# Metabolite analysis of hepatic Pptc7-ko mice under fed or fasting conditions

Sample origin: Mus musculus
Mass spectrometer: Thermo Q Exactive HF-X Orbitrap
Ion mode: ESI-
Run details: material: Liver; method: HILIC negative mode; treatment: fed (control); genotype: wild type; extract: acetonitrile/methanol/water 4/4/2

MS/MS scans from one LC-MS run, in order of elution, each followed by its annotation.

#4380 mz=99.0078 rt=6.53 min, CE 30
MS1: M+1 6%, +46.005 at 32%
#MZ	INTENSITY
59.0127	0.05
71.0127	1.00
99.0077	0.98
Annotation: The ion is C4H3O3-.
Peak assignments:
71.0127: C3H3O2-
99.0077: C4H3O3- precursor

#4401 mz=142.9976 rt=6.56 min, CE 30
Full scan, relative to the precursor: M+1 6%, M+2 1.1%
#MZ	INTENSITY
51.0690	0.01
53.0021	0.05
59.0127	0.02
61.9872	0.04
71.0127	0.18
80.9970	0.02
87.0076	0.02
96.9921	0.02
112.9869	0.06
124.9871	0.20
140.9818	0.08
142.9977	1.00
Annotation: The ion is C5H3O5-.
Peak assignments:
53.0021: C3HO-
59.0127: C2H3O2-
71.0127: C3H3O2-
80.9970: C4HO2-
87.0076: C3H3O3-
96.9921: C4HO3-
112.9869: C4HO4-
142.9977: C5H3O5- precursor

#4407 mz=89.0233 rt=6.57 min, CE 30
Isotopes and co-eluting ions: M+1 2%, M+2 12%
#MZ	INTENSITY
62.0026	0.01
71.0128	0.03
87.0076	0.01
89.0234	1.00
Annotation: Ion C3H5O3-, likely [M-H]- of C3H6O3; structure open.
Peak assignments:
71.0128: C3H3O2-
89.0234: C3H5O3- precursor
Ranked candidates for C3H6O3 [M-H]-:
Lactic acid, CC(O)C(=O)O 25%
Dihydroxyacetone, O=C(CO)CO 5%
none of these 70%

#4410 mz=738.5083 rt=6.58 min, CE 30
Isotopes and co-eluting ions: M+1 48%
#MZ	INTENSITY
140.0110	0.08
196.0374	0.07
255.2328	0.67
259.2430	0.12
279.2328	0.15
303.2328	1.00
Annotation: Lipid: PE 16:0_20:4 (C41H74NO8P, [M-H]-).
Peak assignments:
140.0110: C2H7NO4P-
255.2328: C16H31O2-
259.2430: C19H31-
279.2328: C18H31O2-
303.2328: C20H31O2-

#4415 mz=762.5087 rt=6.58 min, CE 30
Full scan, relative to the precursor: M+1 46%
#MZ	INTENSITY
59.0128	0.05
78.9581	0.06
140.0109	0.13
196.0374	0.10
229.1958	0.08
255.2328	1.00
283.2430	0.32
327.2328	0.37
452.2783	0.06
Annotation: Fragments are those of a phosphatidylethanolamine. Mass fits PE 16:0_22:6, C43H74NO8P, as [M-H]-.
Peak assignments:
59.0128: C2H3O2-
78.9581: O3P-
140.0109: C2H7NO4P-
229.1958: C17H25-
255.2328: C16H31O2-
283.2430: C21H31-
327.2328: C22H31O2-

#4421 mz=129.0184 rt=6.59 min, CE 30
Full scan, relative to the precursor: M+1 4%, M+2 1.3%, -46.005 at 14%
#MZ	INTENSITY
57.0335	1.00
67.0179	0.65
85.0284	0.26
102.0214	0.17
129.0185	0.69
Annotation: The ion is C5H5O4-.
Peak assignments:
57.0335: C3H5O-
67.0179: C4H3O-
85.0284: C4H5O2-
129.0185: C5H5O4- precursor

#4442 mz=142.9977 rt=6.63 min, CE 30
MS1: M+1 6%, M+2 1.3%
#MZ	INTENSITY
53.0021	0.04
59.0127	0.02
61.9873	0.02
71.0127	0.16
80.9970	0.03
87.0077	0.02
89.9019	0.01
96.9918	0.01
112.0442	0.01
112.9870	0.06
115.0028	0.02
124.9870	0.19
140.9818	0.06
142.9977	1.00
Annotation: The ion is C5H3O5-.
Peak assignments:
53.0021: C3HO-
59.0127: C2H3O2-
71.0127: C3H3O2-
80.9970: C4HO2-
87.0077: C3H3O3-
96.9918: C4HO3-
112.9870: C4HO4-
115.0028: C4H3O4-
142.9977: C5H3O5- precursor

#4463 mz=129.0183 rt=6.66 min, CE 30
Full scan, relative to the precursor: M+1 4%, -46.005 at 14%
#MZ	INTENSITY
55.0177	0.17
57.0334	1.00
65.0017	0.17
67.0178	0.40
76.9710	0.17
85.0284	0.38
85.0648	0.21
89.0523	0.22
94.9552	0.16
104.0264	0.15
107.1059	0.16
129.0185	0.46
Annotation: The ion is C5H5O4-. Possibly formed in the source.
Peak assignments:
55.0177: C3H3O-
57.0334: C3H5O-
65.0017: C4HO-
67.0178: C4H3O-
85.0284: C4H5O2-
129.0185: C5H5O4- precursor
